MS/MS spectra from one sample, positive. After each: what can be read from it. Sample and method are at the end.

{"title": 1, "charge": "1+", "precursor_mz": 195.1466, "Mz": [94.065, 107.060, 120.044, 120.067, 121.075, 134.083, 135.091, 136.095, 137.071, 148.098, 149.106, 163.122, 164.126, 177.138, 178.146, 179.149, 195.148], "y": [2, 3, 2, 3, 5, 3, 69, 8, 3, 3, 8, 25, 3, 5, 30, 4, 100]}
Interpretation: Composition C11H19N2O+; not identified further. Class: Diazines. Retention time: 390 s.
Peak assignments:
121.075 = C7H9N2+
135.091 = C8H11N2+
149.106 = C9H13N2+
163.122 = C10H15N2+
177.138 = C11H17N2+
178.146 = C11H18N2+•
195.148 = C11H19N2O+ precursor

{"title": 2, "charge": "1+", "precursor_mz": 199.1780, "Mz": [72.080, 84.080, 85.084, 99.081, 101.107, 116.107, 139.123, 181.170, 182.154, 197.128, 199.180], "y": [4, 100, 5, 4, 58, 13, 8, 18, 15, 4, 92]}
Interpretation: Composition C11H23N2O+; not identified further. Retention time: 405 s.
Peak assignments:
84.080 = C5H10N+
99.081 = C6H11O+
101.107 = C5H13N2+
116.107 = C6H14NO+
139.123 = C8H15N2+
181.170 = C11H21N2+
182.154 = C11H20NO+
199.180 = C11H23N2O+ precursor

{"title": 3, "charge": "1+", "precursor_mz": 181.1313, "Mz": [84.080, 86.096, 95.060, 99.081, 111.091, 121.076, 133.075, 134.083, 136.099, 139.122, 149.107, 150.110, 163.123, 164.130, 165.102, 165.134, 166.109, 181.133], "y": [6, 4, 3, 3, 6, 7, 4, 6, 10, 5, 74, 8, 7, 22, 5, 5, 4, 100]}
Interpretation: Likely formula C10H16N2O ([M+H]+, ion C10H17N2O+). Retention time: 405 s.
Peak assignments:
84.080 = C5H10N+
86.096 = C5H12N+
99.081 = C6H11O+
111.091 = C6H11N2+
121.076 = C7H9N2+
133.075 = C8H9N2+
136.099 = C8H12N2+•
139.122 = C8H15N2+
149.107 = C9H13N2+
163.123 = C10H15N2+
164.130 = C10H16N2+•
165.102 = C9H13N2O+
181.133 = C10H17N2O+ precursor
Structure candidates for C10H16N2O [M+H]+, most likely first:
1-oxido-2,5-di(propan-2-yl)pyrazin-1-ium, CC(C)c1c[n+]([O-])c(C(C)C)cn1 36%
something else 64%

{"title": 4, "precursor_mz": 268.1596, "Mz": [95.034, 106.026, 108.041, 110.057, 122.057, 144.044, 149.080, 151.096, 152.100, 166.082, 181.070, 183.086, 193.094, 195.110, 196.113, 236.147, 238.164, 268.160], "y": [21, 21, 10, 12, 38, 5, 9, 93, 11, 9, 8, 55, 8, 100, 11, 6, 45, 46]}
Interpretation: No confident match or formula. Retention time: 391 s.

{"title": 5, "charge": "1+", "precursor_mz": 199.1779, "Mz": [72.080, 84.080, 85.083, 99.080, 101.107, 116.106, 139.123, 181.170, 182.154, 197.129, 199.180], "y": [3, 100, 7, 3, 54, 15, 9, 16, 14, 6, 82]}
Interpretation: Composition C11H23N2O+; not identified further. Retention time: 403 s.
Peak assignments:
84.080 = C5H10N+
101.107 = C5H13N2+
116.106 = C6H14NO+
139.123 = C8H15N2+
181.170 = C11H21N2+
182.154 = C11H20NO+
199.180 = C11H23N2O+ precursor

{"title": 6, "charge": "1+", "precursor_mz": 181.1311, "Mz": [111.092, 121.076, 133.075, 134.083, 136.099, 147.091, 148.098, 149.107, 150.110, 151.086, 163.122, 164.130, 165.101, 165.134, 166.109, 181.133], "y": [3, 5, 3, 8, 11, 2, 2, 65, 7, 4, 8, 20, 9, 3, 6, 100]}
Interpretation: Likely formula C10H16N2O ([M+H]+, ion C10H17N2O+). Retention time: 393 s.
Peak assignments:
111.092 = C6H11N2+
121.076 = C7H9N2+
133.075 = C8H9N2+
134.083 = C8H10N2+•
136.099 = C8H12N2+•
149.107 = C9H13N2+
151.086 = C8H11N2O+
163.122 = C10H15N2+
164.130 = C10H16N2+•
165.101 = C9H13N2O+
181.133 = C10H17N2O+ precursor
Structure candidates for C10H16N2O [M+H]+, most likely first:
1-oxido-2,5-di(propan-2-yl)pyrazin-1-ium, CC(C)c1c[n+]([O-])c(C(C)C)cn1 36%
something else 64%

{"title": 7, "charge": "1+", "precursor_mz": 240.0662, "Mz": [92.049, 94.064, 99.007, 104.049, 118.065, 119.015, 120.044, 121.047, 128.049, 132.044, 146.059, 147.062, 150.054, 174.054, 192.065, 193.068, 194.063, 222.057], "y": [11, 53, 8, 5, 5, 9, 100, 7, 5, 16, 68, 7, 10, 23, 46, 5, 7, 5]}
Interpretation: Composition C11H14NO3S+; not identified further. Retention time: 406 s.
Peak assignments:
92.049 = C6H6N+
94.064 = C6H8N+
99.007 = C4H3O3+
104.049 = C7H6N+
118.065 = C8H8N+
119.015 = C4H7O2S+
120.044 = C7H6NO+
128.049 = C9H6N+
132.044 = C8H6NO+
146.059 = C9H8NO+
150.054 = C8H8NO2+
174.054 = C10H8NO2+
192.065 = C10H10NO3+
194.063 = C10H12NOS+
222.057 = C11H12NO2S+

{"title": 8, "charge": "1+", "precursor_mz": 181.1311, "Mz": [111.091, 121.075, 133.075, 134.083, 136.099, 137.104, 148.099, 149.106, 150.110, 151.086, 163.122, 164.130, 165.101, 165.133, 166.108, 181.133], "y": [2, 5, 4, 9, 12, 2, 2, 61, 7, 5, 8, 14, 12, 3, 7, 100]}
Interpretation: Likely formula C10H16N2O ([M+H]+, ion C10H17N2O+). Retention time: 392 s.
Peak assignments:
121.075 = C7H9N2+
133.075 = C8H9N2+
134.083 = C8H10N2+•
136.099 = C8H12N2+•
149.106 = C9H13N2+
151.086 = C8H11N2O+
163.122 = C10H15N2+
164.130 = C10H16N2+•
165.101 = C9H13N2O+
181.133 = C10H17N2O+ precursor
Structure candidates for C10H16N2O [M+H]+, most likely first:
1-oxido-2,5-di(propan-2-yl)pyrazin-1-ium, CC(C)c1c[n+]([O-])c(C(C)C)cn1 36%
something else 64%

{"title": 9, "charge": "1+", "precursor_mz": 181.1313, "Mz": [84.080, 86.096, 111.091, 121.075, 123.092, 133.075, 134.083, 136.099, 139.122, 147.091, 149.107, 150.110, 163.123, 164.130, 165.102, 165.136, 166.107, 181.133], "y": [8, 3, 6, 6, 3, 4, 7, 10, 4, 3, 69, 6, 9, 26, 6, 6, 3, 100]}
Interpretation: Likely formula C10H16N2O ([M+H]+, ion C10H17N2O+). Retention time: 407 s.
Peak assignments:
84.080 = C5H10N+
86.096 = C5H12N+
111.091 = C6H11N2+
121.075 = C7H9N2+
123.092 = C7H11N2+
133.075 = C8H9N2+
134.083 = C8H10N2+•
136.099 = C8H12N2+•
139.122 = C8H15N2+
147.091 = C9H11N2+
149.107 = C9H13N2+
163.123 = C10H15N2+
164.130 = C10H16N2+•
165.102 = C9H13N2O+
181.133 = C10H17N2O+ precursor
Structure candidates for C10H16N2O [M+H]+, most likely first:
1-oxido-2,5-di(propan-2-yl)pyrazin-1-ium, CC(C)c1c[n+]([O-])c(C(C)C)cn1 36%
something else 64%

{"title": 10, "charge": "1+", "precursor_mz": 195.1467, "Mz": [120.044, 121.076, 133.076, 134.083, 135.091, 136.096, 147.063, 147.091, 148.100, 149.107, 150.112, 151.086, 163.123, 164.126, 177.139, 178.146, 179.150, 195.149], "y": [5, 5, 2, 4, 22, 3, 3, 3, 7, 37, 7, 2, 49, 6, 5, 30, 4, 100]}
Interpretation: Composition C11H19N2O+; not identified further. Class: Diazines. Retention time: 403 s.
Peak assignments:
121.076 = C7H9N2+
133.076 = C8H9N2+
135.091 = C8H11N2+
147.091 = C9H11N2+
148.100 = C9H12N2+•
149.107 = C9H13N2+
151.086 = C8H11N2O+
163.123 = C10H15N2+
177.139 = C11H17N2+
178.146 = C11H18N2+•
195.149 = C11H19N2O+ precursor

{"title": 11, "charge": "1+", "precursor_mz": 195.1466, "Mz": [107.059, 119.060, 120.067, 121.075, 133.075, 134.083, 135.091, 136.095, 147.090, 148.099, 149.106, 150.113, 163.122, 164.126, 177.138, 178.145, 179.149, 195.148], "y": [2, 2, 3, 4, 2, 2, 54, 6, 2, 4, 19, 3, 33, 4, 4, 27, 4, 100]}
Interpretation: Composition C11H19N2O+; not identified further. Class: Diazines. Retention time: 392 s.
Peak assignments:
107.059 = C6H7N2+
121.075 = C7H9N2+
135.091 = C8H11N2+
149.106 = C9H13N2+
163.122 = C10H15N2+
177.138 = C11H17N2+
178.145 = C11H18N2+•
195.148 = C11H19N2O+ precursor

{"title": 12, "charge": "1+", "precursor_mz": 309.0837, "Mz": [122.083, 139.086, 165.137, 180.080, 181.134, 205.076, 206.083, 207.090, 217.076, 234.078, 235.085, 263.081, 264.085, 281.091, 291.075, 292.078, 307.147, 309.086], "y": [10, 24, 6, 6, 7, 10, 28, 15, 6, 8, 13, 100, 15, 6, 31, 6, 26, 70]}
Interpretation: Likely formula C17H12N2O4 ([M+H]+, ion C17H13N2O4+). Class: Harmala alkaloids. Retention time: 391 s.
Peak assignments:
180.080 = C13H10N+
205.076 = C14H9N2+
206.083 = C14H10N2+•
217.076 = C15H9N2+
235.085 = C15H11N2O+
263.081 = C16H11N2O2+
281.091 = C16H13N2O3+
291.075 = C17H11N2O3+
309.086 = C17H13N2O4+ precursor
Structure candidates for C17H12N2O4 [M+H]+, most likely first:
Flazin, O=C(O)c1cc2c([nH]c3ccccc32)c(-c2ccc(CO)o2)n1 47%
Chaetominedione, O=c1[nH]c(=O)c(-c2ccc(CO)o2)c2[nH]c3ccccc3cc1-2 10%
O=C1c2ccncc2-c2[nH]c(=O)c3cc(CO)c(CO)cc3c21 7%
O=C1c2ncccc2-c2[nH]c(=O)c3cc(CO)c(CO)cc3c21 5%
something else 31%

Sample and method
Organism: Burkholderia
MS platform: impact
Run details: genotype: wild type; time: 48 h; strain: Burkholderia cenocepacia K56-2; extract: ethyl acetate; medium: LB
Dataset: Burkholderia trimethoprim LB
